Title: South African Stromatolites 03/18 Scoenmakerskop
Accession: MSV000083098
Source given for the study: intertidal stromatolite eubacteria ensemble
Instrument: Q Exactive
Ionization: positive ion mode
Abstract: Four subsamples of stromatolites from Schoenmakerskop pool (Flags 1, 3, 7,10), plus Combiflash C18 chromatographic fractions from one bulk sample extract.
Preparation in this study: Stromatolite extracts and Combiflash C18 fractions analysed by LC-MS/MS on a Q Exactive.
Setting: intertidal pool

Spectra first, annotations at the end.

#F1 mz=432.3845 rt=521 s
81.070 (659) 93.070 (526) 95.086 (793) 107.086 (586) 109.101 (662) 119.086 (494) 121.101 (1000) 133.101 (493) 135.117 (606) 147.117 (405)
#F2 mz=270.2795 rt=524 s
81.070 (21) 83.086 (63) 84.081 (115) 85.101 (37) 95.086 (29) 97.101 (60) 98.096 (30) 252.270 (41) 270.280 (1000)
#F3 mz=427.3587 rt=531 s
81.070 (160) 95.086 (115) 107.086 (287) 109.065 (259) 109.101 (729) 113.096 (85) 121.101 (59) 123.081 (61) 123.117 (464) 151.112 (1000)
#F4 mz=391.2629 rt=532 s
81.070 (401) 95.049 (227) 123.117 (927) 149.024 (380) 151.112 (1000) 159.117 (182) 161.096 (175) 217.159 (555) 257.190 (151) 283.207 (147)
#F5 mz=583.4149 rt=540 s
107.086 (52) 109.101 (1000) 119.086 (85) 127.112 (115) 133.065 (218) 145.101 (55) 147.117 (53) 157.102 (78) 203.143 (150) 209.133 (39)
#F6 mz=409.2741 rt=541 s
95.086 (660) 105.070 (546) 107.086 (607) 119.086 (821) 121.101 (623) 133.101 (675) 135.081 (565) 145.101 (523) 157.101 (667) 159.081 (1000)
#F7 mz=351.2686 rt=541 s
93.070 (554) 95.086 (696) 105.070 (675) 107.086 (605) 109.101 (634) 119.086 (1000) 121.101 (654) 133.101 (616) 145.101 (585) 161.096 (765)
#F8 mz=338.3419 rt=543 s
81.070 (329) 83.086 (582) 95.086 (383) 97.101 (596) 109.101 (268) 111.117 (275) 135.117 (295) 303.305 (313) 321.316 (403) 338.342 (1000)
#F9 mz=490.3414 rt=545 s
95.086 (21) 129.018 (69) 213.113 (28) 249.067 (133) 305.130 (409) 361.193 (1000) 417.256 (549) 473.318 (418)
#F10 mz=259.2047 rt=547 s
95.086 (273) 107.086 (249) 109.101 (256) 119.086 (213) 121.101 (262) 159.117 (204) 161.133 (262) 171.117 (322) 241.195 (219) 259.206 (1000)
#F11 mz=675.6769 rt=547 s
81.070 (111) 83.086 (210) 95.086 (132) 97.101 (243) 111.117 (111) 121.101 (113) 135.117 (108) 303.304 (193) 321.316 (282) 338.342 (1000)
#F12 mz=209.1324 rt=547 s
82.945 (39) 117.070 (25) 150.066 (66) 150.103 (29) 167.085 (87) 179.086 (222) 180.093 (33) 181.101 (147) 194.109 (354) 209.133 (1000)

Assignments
F1 (432.3845): Ion formula C28H50NO2+; adduct and structure open. Confidence 0.93.
Annotated peaks: m/z 147.117 C11H15+; m/z 135.117 C10H15+; m/z 133.101 C10H13+; m/z 119.086 C9H11+; m/z 109.101 C8H13+; m/z 107.086 C8H11+; m/z 95.086 C7H11+; m/z 93.070 C7H9+; m/z 81.070 C6H9+
F2 (270.2795): Ion C17H36NO+, likely [M+H]+ of C17H35NO; structure open. Confidence 0.93.
Annotated peaks: m/z 270.280 precursor; m/z 98.096 C6H12N+; m/z 97.101 C7H13+; m/z 95.086 C7H11+; m/z 85.101 C6H13+; m/z 84.081 C5H10N+; m/z 83.086 C6H11+; m/z 81.070 C6H9+
F3 (427.3587): Ion formula C29H47O2+; adduct and structure open. Confidence 0.99.
Annotated peaks: m/z 151.112 C10H15O+; m/z 123.117 C9H15+; m/z 123.081 C8H11O+; m/z 113.096 C7H13O+; m/z 109.101 C8H13+; m/z 109.065 C7H9O+; m/z 107.086 C8H11+; m/z 95.086 C7H11+; m/z 81.070 C6H9+
F4 (391.2629): Precursor ion composition C27H35O2+; no structure assigned.
Annotated peaks: m/z 283.207 C20H27O+; m/z 257.190 C18H25O+; m/z 217.159 C15H21O+; m/z 161.096 C11H13O+; m/z 159.117 C12H15+; m/z 151.112 C10H15O+; m/z 123.117 C9H15+; m/z 95.049 C6H7O+; m/z 81.070 C6H9+
F5 (583.4149): Ion formula C40H55O3+; adduct and structure open.
Annotated peaks: m/z 203.143 C14H19O+; m/z 157.102 C12H13+; m/z 147.117 C11H15+; m/z 145.101 C11H13+; m/z 133.065 C9H9O+; m/z 127.112 C8H15O+; m/z 119.086 C9H11+; m/z 109.101 C8H13+; m/z 107.086 C8H11+
F6 (409.2741): Ion formula C27H37O3+; adduct and structure open. Class: Prenol lipids. Confidence 0.98.
Annotated peaks: m/z 159.081 C11H11O+; m/z 157.101 C12H13+; m/z 145.101 C11H13+; m/z 135.081 C9H11O+; m/z 133.101 C10H13+; m/z 119.086 C9H11+; m/z 107.086 C8H11+; m/z 105.070 C8H9+; m/z 95.086 C7H11+
F7 (351.2686): Ion formula C25H35O+; adduct and structure open. Class: Prenol lipids.
Annotated peaks: m/z 161.096 C11H13O+; m/z 145.101 C11H13+; m/z 133.101 C10H13+; m/z 119.086 C9H11+; m/z 109.101 C8H13+; m/z 107.086 C8H11+; m/z 105.070 C8H9+; m/z 95.086 C7H11+; m/z 93.070 C7H9+
F8 (338.3419): Ion formula C22H44NO+; adduct and structure open. Class: Fatty Acyls. May be an in-source fragment.
Annotated peaks: m/z 338.342 precursor; m/z 321.316 C22H41O+; m/z 303.305 C22H39+; m/z 135.117 C10H15+; m/z 111.117 C8H15+; m/z 109.101 C8H13+; m/z 97.101 C7H13+; m/z 95.086 C7H11+; m/z 83.086 C6H11+; m/z 81.070 C6H9+
F9 (490.3414): Not annotated.
F10 (259.2047): Ion formula C18H27O+; adduct and structure open.
Annotated peaks: m/z 259.206 precursor; m/z 241.195 C18H25+; m/z 171.117 C13H15+; m/z 161.133 C12H17+; m/z 159.117 C12H15+; m/z 119.086 C9H11+; m/z 109.101 C8H13+; m/z 107.086 C8H11+; m/z 95.086 C7H11+
F11 (675.6769): Ion formula C44H87N2O2+; adduct and structure open. Class: Fatty Acyls. Confidence 0.99.
Annotated peaks: m/z 338.342 C22H44NO+; m/z 321.316 C22H41O+; m/z 303.304 C22H39+; m/z 135.117 C10H15+; m/z 111.117 C8H15+; m/z 97.101 C7H13+; m/z 95.086 C7H11+; m/z 83.086 C6H11+; m/z 81.070 C6H9+
F12 (209.1324): Ion formula C16H17+; adduct and structure open.
Annotated peaks: m/z 209.133 precursor; m/z 194.109 C15H14+•; m/z 181.101 C14H13+; m/z 179.086 C14H11+; m/z 167.085 C13H11+; m/z 117.070 C9H9+
